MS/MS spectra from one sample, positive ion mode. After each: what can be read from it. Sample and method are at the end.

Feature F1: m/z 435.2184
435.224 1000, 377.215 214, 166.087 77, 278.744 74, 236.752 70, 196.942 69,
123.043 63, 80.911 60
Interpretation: No confident match or formula. RT = 180 s

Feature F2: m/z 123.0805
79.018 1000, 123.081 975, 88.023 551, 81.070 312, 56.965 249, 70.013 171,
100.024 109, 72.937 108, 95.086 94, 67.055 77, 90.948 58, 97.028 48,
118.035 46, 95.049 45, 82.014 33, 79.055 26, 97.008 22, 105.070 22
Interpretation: C8H11O+; most likely C8H10O as [M+H]+. No structure assigned. Class: Benzene and substituted derivatives. Confidence 0.98. RT = 283 s.
Ranked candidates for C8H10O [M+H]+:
- 0.09 4-Methylbenzyl alcohol, Cc1ccc(CO)cc1
- 0.06 Benzyl methyl ether, COCc1ccccc1
- 0.05 1-Phenylethanol, CC(O)c1ccccc1
- 0.05 2-Methylbenzyl alcohol, Cc1ccccc1CO
- 0.04 2-Phenylethanol, OCCc1ccccc1
- 0.71 not listed
Fragment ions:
- 67.055 C5H7+
- 79.018 C5H3O+
- 81.070 C6H9+
- 95.049 C6H7O+
- 95.086 C7H11+
- 123.081 C8H11O+ precursor

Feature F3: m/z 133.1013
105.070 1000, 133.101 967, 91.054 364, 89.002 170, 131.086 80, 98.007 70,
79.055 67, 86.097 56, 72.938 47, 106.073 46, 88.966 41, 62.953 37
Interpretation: Composition C10H13+; not identified further. Confidence 1.00. RT = 269 s.
Fragment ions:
- 79.055 C6H7+
- 91.054 C7H7+
- 105.070 C8H9+
- 133.101 C10H13+ precursor

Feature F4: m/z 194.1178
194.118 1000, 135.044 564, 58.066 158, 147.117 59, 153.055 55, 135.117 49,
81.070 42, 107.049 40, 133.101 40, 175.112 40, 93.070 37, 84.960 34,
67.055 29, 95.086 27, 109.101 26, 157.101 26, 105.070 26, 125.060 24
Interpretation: Composition C11H16NO2+; not identified further. Confidence 1.00. RT = 257 s.
Ranked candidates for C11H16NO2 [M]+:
- 0.30 (4-carboxyphenyl)methyl-trimethylazanium, C[N+](C)(C)Cc1ccc(C(=O)O)cc1
- 0.70 not listed
Fragment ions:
- 58.066 C3H8N+
- 67.055 C5H7+
- 81.070 C6H9+
- 93.070 C7H9+
- 95.086 C7H11+
- 105.070 C8H9+
- 107.049 C7H7O+
- 109.101 C8H13+
- 125.060 C7H9O2+
- 133.101 C10H13+
- 135.044 C8H7O2+
- 135.117 C10H15+
- 194.118 C11H16NO2+ precursor

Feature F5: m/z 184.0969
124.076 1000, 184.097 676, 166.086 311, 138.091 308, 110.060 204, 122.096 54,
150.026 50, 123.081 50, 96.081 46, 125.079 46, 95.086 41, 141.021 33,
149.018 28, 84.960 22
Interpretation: C9H14NO3+; most likely C9H13NO3 as [M+H]+. No structure assigned. Confidence 0.92. RT = 142 s.
Ranked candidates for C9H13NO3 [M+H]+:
- 0.07 CC1(C)OC(=O)C2C(=O)NCCC21
- 0.04 O=C(O)CC12CCCN1C(=O)CC2 (in silico)
- 0.89 not listed
Fragment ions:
- 95.086 C7H11+
- 96.081 C6H10N+
- 110.060 C6H8NO+
- 122.096 C8H12N+
- 123.081 C8H11O+
- 124.076 C7H10NO+
- 138.091 C8H12NO+
- 166.086 C9H12NO2+
- 184.097 C9H14NO3+ precursor

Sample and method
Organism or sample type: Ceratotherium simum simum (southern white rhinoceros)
MS platform: Q Exactive
Health: healthy
Method: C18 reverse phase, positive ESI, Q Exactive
Material: feces
Sex: female
Extract: methanol-water (1:1)
Latitude and longitude as deposited: 32.88 N, 117.23 W
Setting: zoo
Data set: SD Zoo - Rhino fecal samples 2019
